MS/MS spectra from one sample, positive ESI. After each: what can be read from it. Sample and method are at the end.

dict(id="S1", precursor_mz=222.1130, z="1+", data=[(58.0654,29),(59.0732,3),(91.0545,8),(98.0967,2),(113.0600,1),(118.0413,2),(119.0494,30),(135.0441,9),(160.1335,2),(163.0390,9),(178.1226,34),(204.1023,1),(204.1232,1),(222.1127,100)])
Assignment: Ion formula C12H16NO3+; adduct and structure open. (p = 1.00). It comes off at 118 s.
Fragment ions: 58.0654 = C3H8N+ | 91.0545 = C7H7+ | 98.0967 = C6H12N+ | 119.0494 = C8H7O+ | 135.0441 = C8H7O2+ | 163.0390 = C9H7O3+ | 178.1226 = C11H16NO+ | 222.1127 = C12H16NO3+ precursor
Chance of each structure for C12H16NO3 [M]+: C[N+](C)(C)CC(=O)c1ccc(C(=O)O)cc1 (in silico), p=9% | C[N+](C)(C)C(C(=O)O)C(=O)c1ccccc1 (in silico), p=7% | not listed, p=84%

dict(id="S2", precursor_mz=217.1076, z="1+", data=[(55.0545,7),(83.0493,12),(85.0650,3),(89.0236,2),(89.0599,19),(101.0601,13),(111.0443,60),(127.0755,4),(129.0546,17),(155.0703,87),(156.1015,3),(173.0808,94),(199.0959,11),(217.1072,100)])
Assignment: Ion formula C10H17O5+; adduct and structure open. (p = 0.99). It comes off at 120 s.
Fragment ions: 55.0545 = C4H7+ | 83.0493 = C5H7O+ | 89.0599 = C4H9O2+ | 101.0601 = C5H9O2+ | 111.0443 = C6H7O2+ | 129.0546 = C6H9O3+ | 155.0703 = C8H11O3+ | 173.0808 = C8H13O4+ | 199.0959 = C10H15O4+ | 217.1072 = C10H17O5+ precursor

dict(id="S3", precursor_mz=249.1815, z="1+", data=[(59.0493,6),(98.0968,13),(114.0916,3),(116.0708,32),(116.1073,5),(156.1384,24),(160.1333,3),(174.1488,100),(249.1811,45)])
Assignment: Likely formula C11H24N2O4 ([M+H]+, ion C11H25N2O4+). (p = 0.99). It comes off at 121 s.
Fragment ions: 59.0493 = C3H7O+ | 98.0968 = C6H12N+ | 116.0708 = C5H10NO2+ | 116.1073 = C6H14NO+ | 156.1384 = C9H18NO+ | 174.1488 = C9H20NO2+ | 249.1811 = C11H25N2O4+ precursor

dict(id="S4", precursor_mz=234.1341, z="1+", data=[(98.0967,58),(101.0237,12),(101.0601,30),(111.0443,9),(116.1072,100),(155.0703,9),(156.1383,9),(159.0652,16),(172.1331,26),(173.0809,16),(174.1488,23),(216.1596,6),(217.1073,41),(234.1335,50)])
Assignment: Likely formula C10H19NO5 ([M+H]+, ion C10H20NO5+). (p = 0.98). It comes off at 123 s.
Fragment ions: 98.0967 = C6H12N+ | 101.0237 = C4H5O3+ | 101.0601 = C5H9O2+ | 111.0443 = C6H7O2+ | 116.1072 = C6H14NO+ | 155.0703 = C8H11O3+ | 156.1383 = C9H18NO+ | 159.0652 = C7H11O4+ | 172.1331 = C9H18NO2+ | 173.0809 = C8H13O4+ | 217.1073 = C10H17O5+ | 234.1335 = C10H20NO5+ precursor

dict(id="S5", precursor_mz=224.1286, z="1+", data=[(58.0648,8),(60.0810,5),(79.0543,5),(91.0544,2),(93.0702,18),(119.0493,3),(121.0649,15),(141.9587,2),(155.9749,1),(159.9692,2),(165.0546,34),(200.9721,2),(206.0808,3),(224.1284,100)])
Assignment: Ion formula C12H18NO3+; adduct and structure open. (p = 1.00). It comes off at 123 s.
Fragment ions: 58.0648 = C3H8N+ | 60.0810 = C3H10N+ | 79.0543 = C6H7+ | 91.0544 = C7H7+ | 93.0702 = C7H9+ | 119.0493 = C8H7O+ | 121.0649 = C8H9O+ | 165.0546 = C9H9O3+ | 224.1284 = C12H18NO3+ precursor

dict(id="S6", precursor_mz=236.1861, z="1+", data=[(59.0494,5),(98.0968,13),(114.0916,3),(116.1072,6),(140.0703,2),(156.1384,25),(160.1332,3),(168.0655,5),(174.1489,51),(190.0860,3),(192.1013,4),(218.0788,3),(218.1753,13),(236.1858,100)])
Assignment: Ion formula C11H26NO4+; adduct and structure open. (p = 1.00). It comes off at 124 s.
Fragment ions: 59.0494 = C3H7O+ | 98.0968 = C6H12N+ | 114.0916 = C6H12NO+ | 116.1072 = C6H14NO+ | 156.1384 = C9H18NO+ | 160.1332 = C8H18NO2+ | 174.1489 = C9H20NO2+ | 218.1753 = C11H24NO3+ | 236.1858 = C11H26NO4+ precursor

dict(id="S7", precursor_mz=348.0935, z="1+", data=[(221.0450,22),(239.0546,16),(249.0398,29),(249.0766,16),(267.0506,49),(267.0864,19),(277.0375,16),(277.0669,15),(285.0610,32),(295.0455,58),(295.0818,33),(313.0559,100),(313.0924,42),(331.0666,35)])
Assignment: Likely formula C13H14O10 ([M+NH4]+, ion C13H18NO10+). Likely class: Carboxylic acids and derivatives. (p = 0.99). It comes off at 125 s.
Fragment ions: 221.0450 = C11H9O5+ | 239.0546 = C11H11O6+ | 249.0398 = C12H9O6+ | 267.0506 = C12H11O7+ | 285.0610 = C12H13O8+ | 295.0455 = C13H11O8+ | 313.0559 = C13H13O9+ | 331.0666 = C13H15O10+

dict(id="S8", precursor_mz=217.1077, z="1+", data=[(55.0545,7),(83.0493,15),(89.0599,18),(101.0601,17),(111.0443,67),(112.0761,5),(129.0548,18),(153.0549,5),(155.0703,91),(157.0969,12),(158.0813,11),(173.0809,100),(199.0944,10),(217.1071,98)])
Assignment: Ion formula C10H17O5+; adduct and structure open. (p = 0.99). It comes off at 126 s.
Fragment ions: 55.0545 = C4H7+ | 83.0493 = C5H7O+ | 89.0599 = C4H9O2+ | 101.0601 = C5H9O2+ | 111.0443 = C6H7O2+ | 129.0548 = C6H9O3+ | 153.0549 = C8H9O3+ | 155.0703 = C8H11O3+ | 173.0809 = C8H13O4+ | 217.1071 = C10H17O5+ precursor

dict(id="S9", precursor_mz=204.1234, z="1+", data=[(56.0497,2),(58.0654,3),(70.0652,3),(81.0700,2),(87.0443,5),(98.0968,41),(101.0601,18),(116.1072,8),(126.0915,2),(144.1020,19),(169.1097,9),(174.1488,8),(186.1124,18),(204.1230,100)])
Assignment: Ion formula C9H18NO4+; adduct and structure open. (p = 1.00). It comes off at 126 s.
Fragment ions: 56.0497 = C3H6N+ | 58.0654 = C3H8N+ | 70.0652 = C4H8N+ | 81.0700 = C6H9+ | 87.0443 = C4H7O2+ | 98.0968 = C6H12N+ | 101.0601 = C5H9O2+ | 116.1072 = C6H14NO+ | 126.0915 = C7H12NO+ | 144.1020 = C7H14NO2+ | 186.1124 = C9H16NO3+ | 204.1230 = C9H18NO4+ precursor

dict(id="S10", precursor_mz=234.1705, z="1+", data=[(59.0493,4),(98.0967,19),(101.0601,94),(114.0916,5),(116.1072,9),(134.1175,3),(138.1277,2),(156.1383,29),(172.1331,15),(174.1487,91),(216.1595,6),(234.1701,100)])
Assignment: Ion formula C11H24NO4+; adduct and structure open. Likely class: Carboxylic acids and derivatives. (p = 1.00). It comes off at 126 s.
Fragment ions: 98.0967 = C6H12N+ | 101.0601 = C5H9O2+ | 114.0916 = C6H12NO+ | 116.1072 = C6H14NO+ | 156.1383 = C9H18NO+ | 172.1331 = C9H18NO2+ | 174.1487 = C9H20NO2+ | 216.1595 = C11H22NO3+ | 234.1701 = C11H24NO4+ precursor

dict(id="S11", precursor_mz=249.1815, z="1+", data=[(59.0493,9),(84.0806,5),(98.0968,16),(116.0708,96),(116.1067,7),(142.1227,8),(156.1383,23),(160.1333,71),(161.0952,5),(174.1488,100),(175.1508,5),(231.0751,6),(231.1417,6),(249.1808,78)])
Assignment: Likely formula C11H24N2O4 ([M+H]+, ion C11H25N2O4+). (p = 0.96). It comes off at 127 s.
Fragment ions: 59.0493 = C3H7O+ | 84.0806 = C5H10N+ | 98.0968 = C6H12N+ | 116.0708 = C5H10NO2+ | 116.1067 = C6H14NO+ | 142.1227 = C8H16NO+ | 156.1383 = C9H18NO+ | 160.1333 = C8H18NO2+ | 174.1488 = C9H20NO2+ | 249.1808 = C11H25N2O4+ precursor

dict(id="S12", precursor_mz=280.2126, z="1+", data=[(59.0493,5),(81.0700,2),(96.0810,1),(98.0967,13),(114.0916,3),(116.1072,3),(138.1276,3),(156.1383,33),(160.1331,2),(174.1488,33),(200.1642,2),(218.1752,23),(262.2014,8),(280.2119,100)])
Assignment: Likely formula C13H29NO5 ([M+H]+, ion C13H30NO5+). (p = 0.99). It comes off at 129 s.
Fragment ions: 59.0493 = C3H7O+ | 81.0700 = C6H9+ | 98.0967 = C6H12N+ | 114.0916 = C6H12NO+ | 116.1072 = C6H14NO+ | 138.1276 = C9H16N+ | 160.1331 = C8H18NO2+ | 174.1488 = C9H20NO2+ | 200.1642 = C11H22NO2+ | 218.1752 = C11H24NO3+ | 262.2014 = C13H28NO4+ | 280.2119 = C13H30NO5+ precursor

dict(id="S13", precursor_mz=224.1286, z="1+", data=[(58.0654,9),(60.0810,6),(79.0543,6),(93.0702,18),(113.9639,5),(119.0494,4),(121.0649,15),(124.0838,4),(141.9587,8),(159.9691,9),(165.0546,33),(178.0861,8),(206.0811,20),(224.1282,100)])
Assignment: Ion formula C12H18NO3+; adduct and structure open. (p = 1.00). It comes off at 129 s.
Fragment ions: 58.0654 = C3H8N+ | 60.0810 = C3H10N+ | 79.0543 = C6H7+ | 93.0702 = C7H9+ | 119.0494 = C8H7O+ | 121.0649 = C8H9O+ | 165.0546 = C9H9O3+ | 178.0861 = C10H12NO2+ | 224.1282 = C12H18NO3+ precursor

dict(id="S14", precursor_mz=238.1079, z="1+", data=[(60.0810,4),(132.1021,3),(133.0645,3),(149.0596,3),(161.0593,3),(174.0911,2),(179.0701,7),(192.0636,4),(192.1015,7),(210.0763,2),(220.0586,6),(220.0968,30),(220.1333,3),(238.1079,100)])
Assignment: Likely formula C12H15NO4 ([M+H]+, ion C12H16NO4+). (p = 0.84). It comes off at 130 s.
Fragment ions: 60.0810 = C3H10N+ | 133.0645 = C9H9O+ | 149.0596 = C9H9O2+ | 161.0593 = C10H9O2+ | 174.0911 = C11H12NO+ | 179.0701 = C10H11O3+ | 192.1015 = C11H14NO2+ | 210.0763 = C10H12NO4+ | 220.0968 = C12H14NO3+ | 238.1079 = C12H16NO4+ precursor

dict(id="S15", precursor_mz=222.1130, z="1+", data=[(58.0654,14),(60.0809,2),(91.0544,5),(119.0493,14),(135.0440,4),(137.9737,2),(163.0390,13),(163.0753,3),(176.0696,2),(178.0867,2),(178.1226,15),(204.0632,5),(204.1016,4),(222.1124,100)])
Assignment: Ion formula C12H16NO3+; adduct and structure open. (p = 0.99). It comes off at 131 s.
Fragment ions: 58.0654 = C3H8N+ | 60.0809 = C3H10N+ | 91.0544 = C7H7+ | 119.0493 = C8H7O+ | 135.0440 = C8H7O2+ | 163.0390 = C9H7O3+ | 163.0753 = C10H11O2+ | 176.0696 = C10H10NO2+ | 178.0867 = C10H12NO2+ | 178.1226 = C11H16NO+ | 204.1016 = C12H14NO2+ | 222.1124 = C12H16NO3+ precursor

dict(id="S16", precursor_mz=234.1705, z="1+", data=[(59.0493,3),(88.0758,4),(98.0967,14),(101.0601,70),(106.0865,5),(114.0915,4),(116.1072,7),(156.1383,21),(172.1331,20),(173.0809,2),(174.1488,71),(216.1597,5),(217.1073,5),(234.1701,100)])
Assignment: Ion formula C11H24NO4+; adduct and structure open. Likely class: Carboxylic acids and derivatives. (p = 1.00). It comes off at 132 s.
Fragment ions: 59.0493 = C3H7O+ | 88.0758 = C4H10NO+ | 98.0967 = C6H12N+ | 101.0601 = C5H9O2+ | 106.0865 = C4H12NO2+ | 114.0915 = C6H12NO+ | 116.1072 = C6H14NO+ | 156.1383 = C9H18NO+ | 172.1331 = C9H18NO2+ | 174.1488 = C9H20NO2+ | 216.1597 = C11H22NO3+ | 234.1701 = C11H24NO4+ precursor

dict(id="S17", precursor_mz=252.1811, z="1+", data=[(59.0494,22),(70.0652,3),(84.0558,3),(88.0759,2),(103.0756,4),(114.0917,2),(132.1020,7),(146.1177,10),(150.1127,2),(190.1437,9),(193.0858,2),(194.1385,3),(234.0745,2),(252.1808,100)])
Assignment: Likely formula C11H25NO5 ([M+H]+, ion C11H26NO5+). (p = 0.90). It comes off at 132 s.
Fragment ions: 59.0494 = C3H7O+ | 70.0652 = C4H8N+ | 88.0759 = C4H10NO+ | 103.0756 = C5H11O2+ | 114.0917 = C6H12NO+ | 132.1020 = C6H14NO2+ | 146.1177 = C7H16NO2+ | 150.1127 = C6H16NO3+ | 190.1437 = C9H20NO3+ | 194.1385 = C8H20NO4+ | 252.1808 = C11H26NO5+ precursor

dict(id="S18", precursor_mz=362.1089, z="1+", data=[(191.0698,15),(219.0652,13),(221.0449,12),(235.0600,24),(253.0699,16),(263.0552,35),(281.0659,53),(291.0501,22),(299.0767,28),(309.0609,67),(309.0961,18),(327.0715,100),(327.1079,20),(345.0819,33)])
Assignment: Likely formula C14H16O10 ([M+NH4]+, ion C14H20NO10+). (p = 0.98). It comes off at 132 s.
Fragment ions: 191.0698 = C11H11O3+ | 219.0652 = C12H11O4+ | 221.0449 = C11H9O5+ | 235.0600 = C12H11O5+ | 253.0699 = C12H13O6+ | 263.0552 = C13H11O6+ | 281.0659 = C13H13O7+ | 291.0501 = C14H11O7+ | 299.0767 = C13H15O8+ | 309.0609 = C14H13O8+ | 327.0715 = C14H15O9+ | 345.0819 = C14H17O10+

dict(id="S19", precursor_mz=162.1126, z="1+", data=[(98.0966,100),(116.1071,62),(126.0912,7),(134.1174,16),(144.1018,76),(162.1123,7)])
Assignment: Ion formula C7H16NO3+; adduct and structure open. Likely class: Carboxylic acids and derivatives. (p = 1.00). It comes off at 134 s.
Fragment ions: 98.0966 = C6H12N+ | 116.1071 = C6H14NO+ | 126.0912 = C7H12NO+ | 134.1174 = C6H16NO2+ | 144.1018 = C7H14NO2+ | 162.1123 = C7H16NO3+ precursor

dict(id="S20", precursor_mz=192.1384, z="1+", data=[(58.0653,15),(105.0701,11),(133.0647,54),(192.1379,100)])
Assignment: Ion formula C12H18NO+; adduct and structure open. (p = 0.91). It comes off at 136 s.
Fragment ions: 58.0653 = C3H8N+ | 105.0701 = C8H9+ | 133.0647 = C9H9O+ | 192.1379 = C12H18NO+ precursor
Chance of each structure for C12H18NO [M]+: (4-acetylphenyl)methyl-trimethylazanium, CC(=O)c1ccc(C[N+](C)(C)C)cc1, p=30% | not listed, p=70%

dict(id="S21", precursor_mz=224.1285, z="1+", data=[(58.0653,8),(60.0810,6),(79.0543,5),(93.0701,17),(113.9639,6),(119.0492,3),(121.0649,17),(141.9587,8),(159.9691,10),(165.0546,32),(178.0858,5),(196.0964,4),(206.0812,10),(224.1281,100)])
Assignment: Ion formula C12H18NO3+; adduct and structure open. (p = 1.00). It comes off at 136 s.
Fragment ions: 58.0653 = C3H8N+ | 60.0810 = C3H10N+ | 79.0543 = C6H7+ | 93.0701 = C7H9+ | 119.0492 = C8H7O+ | 121.0649 = C8H9O+ | 165.0546 = C9H9O3+ | 178.0858 = C10H12NO2+ | 196.0964 = C10H14NO3+ | 224.1281 = C12H18NO3+ precursor

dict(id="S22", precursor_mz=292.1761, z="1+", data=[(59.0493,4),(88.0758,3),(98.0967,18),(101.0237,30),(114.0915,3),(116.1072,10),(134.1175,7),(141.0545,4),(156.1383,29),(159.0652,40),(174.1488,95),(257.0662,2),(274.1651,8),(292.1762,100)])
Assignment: Likely formula C13H25NO6 ([M+H]+, ion C13H26NO6+). (p = 0.91). It comes off at 139 s.
Fragment ions: 59.0493 = C3H7O+ | 98.0967 = C6H12N+ | 101.0237 = C4H5O3+ | 116.1072 = C6H14NO+ | 134.1175 = C6H16NO2+ | 141.0545 = C7H9O3+ | 156.1383 = C9H18NO+ | 159.0652 = C7H11O4+ | 174.1488 = C9H20NO2+ | 274.1651 = C13H24NO5+ | 292.1762 = C13H26NO6+ precursor

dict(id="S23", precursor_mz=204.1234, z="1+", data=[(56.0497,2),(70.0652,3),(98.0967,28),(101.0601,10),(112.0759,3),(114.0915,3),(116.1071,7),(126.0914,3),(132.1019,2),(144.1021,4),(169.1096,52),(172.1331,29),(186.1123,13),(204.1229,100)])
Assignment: Ion formula C9H18NO4+; adduct and structure open. (p = 1.00). It comes off at 139 s.
Fragment ions: 70.0652 = C4H8N+ | 98.0967 = C6H12N+ | 101.0601 = C5H9O2+ | 112.0759 = C6H10NO+ | 114.0915 = C6H12NO+ | 116.1071 = C6H14NO+ | 126.0914 = C7H12NO+ | 132.1019 = C6H14NO2+ | 144.1021 = C7H14NO2+ | 186.1123 = C9H16NO3+ | 204.1229 = C9H18NO4+ precursor

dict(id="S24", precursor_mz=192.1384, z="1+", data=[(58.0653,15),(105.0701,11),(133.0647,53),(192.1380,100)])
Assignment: Ion formula C12H18NO+; adduct and structure open. (p = 0.91). It comes off at 142 s.
Fragment ions: 58.0653 = C3H8N+ | 105.0701 = C8H9+ | 133.0647 = C9H9O+ | 192.1380 = C12H18NO+ precursor
Chance of each structure for C12H18NO [M]+: (4-acetylphenyl)methyl-trimethylazanium, CC(=O)c1ccc(C[N+](C)(C)C)cc1, p=30% | not listed, p=70%

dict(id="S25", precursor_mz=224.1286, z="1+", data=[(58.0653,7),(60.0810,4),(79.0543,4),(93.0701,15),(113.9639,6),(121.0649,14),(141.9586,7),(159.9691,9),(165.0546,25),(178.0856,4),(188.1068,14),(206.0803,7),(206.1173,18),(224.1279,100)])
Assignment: Ion formula C12H18NO3+; adduct and structure open. (p = 0.99). It comes off at 142 s.
Fragment ions: 58.0653 = C3H8N+ | 60.0810 = C3H10N+ | 79.0543 = C6H7+ | 93.0701 = C7H9+ | 121.0649 = C8H9O+ | 165.0546 = C9H9O3+ | 178.0856 = C10H12NO2+ | 188.1068 = C12H14NO+ | 206.1173 = C12H16NO2+ | 224.1279 = C12H18NO3+ precursor

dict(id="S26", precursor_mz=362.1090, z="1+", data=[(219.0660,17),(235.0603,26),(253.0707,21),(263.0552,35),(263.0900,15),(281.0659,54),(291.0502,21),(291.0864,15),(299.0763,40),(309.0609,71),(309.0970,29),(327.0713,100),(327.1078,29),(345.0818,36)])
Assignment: Likely formula C14H16O10 ([M+NH4]+, ion C14H20NO10+). (p = 0.99). It comes off at 143 s.
Fragment ions: 219.0660 = C12H11O4+ | 235.0603 = C12H11O5+ | 253.0707 = C12H13O6+ | 263.0552 = C13H11O6+ | 281.0659 = C13H13O7+ | 291.0502 = C14H11O7+ | 299.0763 = C13H15O8+ | 309.0609 = C14H13O8+ | 327.0713 = C14H15O9+ | 345.0818 = C14H17O10+

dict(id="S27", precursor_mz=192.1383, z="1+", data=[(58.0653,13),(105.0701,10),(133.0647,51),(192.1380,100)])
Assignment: Ion formula C12H18NO+; adduct and structure open. (p = 0.91). It comes off at 148 s.
Fragment ions: 58.0653 = C3H8N+ | 105.0701 = C8H9+ | 133.0647 = C9H9O+ | 192.1380 = C12H18NO+ precursor
Chance of each structure for C12H18NO [M]+: (4-acetylphenyl)methyl-trimethylazanium, CC(=O)c1ccc(C[N+](C)(C)C)cc1, p=30% | not listed, p=70%

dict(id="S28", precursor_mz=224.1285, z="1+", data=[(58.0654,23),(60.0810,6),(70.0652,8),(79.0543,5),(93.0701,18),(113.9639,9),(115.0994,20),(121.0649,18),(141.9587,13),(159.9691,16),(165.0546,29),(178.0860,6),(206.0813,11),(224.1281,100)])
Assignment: Ion formula C12H18NO3+; adduct and structure open. (p = 1.00). It comes off at 148 s.
Fragment ions: 58.0654 = C3H8N+ | 60.0810 = C3H10N+ | 70.0652 = C4H8N+ | 79.0543 = C6H7+ | 93.0701 = C7H9+ | 121.0649 = C8H9O+ | 165.0546 = C9H9O3+ | 178.0860 = C10H12NO2+ | 224.1281 = C12H18NO3+ precursor

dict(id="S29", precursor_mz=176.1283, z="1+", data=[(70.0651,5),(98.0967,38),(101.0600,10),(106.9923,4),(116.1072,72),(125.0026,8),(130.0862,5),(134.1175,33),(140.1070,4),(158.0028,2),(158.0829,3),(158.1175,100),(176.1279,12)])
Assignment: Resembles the [M+H]+ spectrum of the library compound (CCCNC(C(=O)O)C(C)O, m/z 162.1125); the precursor differs by +CH2. So [M+H]+ of C8H17NO3. Likely change: one more CH2 (methylated form or homolog). The scaffold is a hypothesis. It comes off at 149 s.
Fragment ions: 70.0651 = C4H8N+ | 98.0967 = C6H12N+ | 116.1072 = C6H14NO+ | 130.0862 = C6H12NO2+ | 140.1070 = C8H14NO+ | 158.1175 = C8H16NO2+ | 176.1279 = C8H18NO3+ precursor

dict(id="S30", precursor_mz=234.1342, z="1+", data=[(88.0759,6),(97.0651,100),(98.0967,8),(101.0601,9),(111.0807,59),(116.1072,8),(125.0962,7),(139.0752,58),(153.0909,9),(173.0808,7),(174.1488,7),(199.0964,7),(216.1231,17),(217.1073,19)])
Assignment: Ion formula C10H20NO5+; adduct and structure open. (p = 1.00). It comes off at 149 s.
Fragment ions: 97.0651 = C6H9O+ | 101.0601 = C5H9O2+ | 111.0807 = C7H11O+ | 125.0962 = C8H13O+ | 139.0752 = C8H11O2+ | 153.0909 = C9H13O2+ | 173.0808 = C8H13O4+ | 199.0964 = C10H15O4+ | 216.1231 = C10H18NO4+ | 217.1073 = C10H17O5+

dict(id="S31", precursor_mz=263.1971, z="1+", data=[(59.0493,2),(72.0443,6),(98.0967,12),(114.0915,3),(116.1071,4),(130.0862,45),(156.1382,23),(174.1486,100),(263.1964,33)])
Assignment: Likely formula C12H26N2O4 ([M+H]+, ion C12H27N2O4+). (p = 0.98). It comes off at 150 s.
Fragment ions: 72.0443 = C3H6NO+ | 98.0967 = C6H12N+ | 116.1071 = C6H14NO+ | 130.0862 = C6H12NO2+ | 156.1382 = C9H18NO+ | 174.1486 = C9H20NO2+ | 263.1964 = C12H27N2O4+ precursor

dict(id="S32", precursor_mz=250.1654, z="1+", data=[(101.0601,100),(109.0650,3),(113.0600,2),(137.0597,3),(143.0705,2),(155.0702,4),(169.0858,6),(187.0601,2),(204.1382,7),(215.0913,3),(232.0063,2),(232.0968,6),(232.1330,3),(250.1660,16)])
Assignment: Ion formula C11H24NO5+; adduct and structure open. (p = 0.97). It comes off at 152 s.
Fragment ions: 101.0601 = C5H9O2+ | 169.0858 = C9H13O3+ | 250.1660 = C11H24NO5+ precursor

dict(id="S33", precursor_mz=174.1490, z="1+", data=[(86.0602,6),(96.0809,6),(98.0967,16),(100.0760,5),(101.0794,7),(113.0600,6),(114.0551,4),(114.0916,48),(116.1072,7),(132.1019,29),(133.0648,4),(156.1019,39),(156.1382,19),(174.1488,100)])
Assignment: Likely formula C9H19NO2 ([M+H]+, ion C9H20NO2+). (p = 0.95). It comes off at 152 s.
Fragment ions: 86.0602 = C4H8NO+ | 96.0809 = C6H10N+ | 98.0967 = C6H12N+ | 100.0760 = C5H10NO+ | 114.0916 = C6H12NO+ | 116.1072 = C6H14NO+ | 132.1019 = C6H14NO2+ | 156.1382 = C9H18NO+ | 174.1488 = C9H20NO2+ precursor

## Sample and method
Source given for the study: Cyanobacteria
Instrument: Q Exactive
Study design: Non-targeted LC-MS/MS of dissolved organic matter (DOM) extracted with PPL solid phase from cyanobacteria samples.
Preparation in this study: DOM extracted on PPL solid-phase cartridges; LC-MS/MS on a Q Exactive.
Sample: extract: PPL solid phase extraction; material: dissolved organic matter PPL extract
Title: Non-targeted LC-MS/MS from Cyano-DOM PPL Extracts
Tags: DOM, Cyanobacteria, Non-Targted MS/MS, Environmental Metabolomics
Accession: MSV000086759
